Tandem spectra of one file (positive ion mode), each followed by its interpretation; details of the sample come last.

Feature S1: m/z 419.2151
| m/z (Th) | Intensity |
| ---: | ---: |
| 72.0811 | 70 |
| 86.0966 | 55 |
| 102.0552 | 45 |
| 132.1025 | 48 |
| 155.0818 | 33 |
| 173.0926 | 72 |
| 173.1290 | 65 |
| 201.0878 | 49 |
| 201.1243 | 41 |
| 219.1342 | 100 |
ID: Ion C17H31N4O8+, likely [M+H]+ of C17H30N4O8; structure open. Class: Polypeptides. Confidence 0.96. RT = 1.1 min

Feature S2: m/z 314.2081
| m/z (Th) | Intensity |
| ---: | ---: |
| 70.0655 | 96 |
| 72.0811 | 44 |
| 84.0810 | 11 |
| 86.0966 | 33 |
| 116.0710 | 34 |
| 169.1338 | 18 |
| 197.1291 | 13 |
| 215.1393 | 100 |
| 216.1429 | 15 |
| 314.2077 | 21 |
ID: Ion C15H28N3O4+, likely [M+H]+ of C15H27N3O4; structure open. Confidence 0.95. RT = 1.3 min

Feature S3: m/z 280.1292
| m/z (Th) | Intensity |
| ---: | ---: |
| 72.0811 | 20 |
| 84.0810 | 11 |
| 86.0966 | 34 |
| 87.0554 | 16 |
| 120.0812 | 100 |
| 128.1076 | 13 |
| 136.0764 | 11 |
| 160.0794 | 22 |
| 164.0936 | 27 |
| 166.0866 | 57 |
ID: Fragment formulas: 166.0866 C9H12NO2+, 128.1076 C7H14NO+, 120.0812 C8H10N+, 87.0554 C3H7N2O+, 86.0966 C5H12N+, 72.0811 C4H10N+. Ion C13H18N3O4+, likely [M+H]+ of C13H17N3O4; structure open. Class: Carboxylic acids and derivatives. Confidence 0.99. RT = 1.1 min.
Possible structures for C13H17N3O4 [M+H]+ (probability): Gly-Gly-Phe, NCC(=O)NCC(=O)NC(Cc1ccccc1)C(=O)O, p=24% | none of these, p=76%

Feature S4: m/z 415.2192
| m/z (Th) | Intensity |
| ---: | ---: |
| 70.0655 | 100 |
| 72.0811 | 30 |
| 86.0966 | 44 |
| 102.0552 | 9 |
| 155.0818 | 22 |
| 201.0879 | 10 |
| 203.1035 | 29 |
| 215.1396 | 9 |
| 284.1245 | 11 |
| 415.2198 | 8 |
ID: Ion C18H31N4O7+, likely [M+H]+ of C18H30N4O7; structure open. Class: Polypeptides. Confidence 0.97. RT = 1.4 min.
Possible structures for C18H30N4O7 [M+H]+ (probability): CCC(C)C(NC(=O)C(CCC(=O)O)NC(=O)CNC(=O)C1CCCN1)C(=O)O (in silico), p=10% | CC(C)CC(NC(=O)C(CCC(=O)O)NC(=O)CNC(=O)C1CCCN1)C(=O)O (in silico), p=9% | none of these, p=81%

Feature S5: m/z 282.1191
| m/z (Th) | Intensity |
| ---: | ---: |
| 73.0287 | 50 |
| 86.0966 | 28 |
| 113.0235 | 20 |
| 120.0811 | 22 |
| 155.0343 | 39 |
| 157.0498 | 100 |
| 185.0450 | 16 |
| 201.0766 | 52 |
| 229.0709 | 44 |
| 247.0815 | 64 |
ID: The ion is C10H20NO8+. Confidence 1.00. RT = 1.3 min

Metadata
Organism or sample type: Mus musculus
MS platform: Q-Exactive
Study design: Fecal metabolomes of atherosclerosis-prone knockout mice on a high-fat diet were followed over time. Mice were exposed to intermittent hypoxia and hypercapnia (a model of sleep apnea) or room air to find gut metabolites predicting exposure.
Material: feces
Data set: assorted dataset
MassIVE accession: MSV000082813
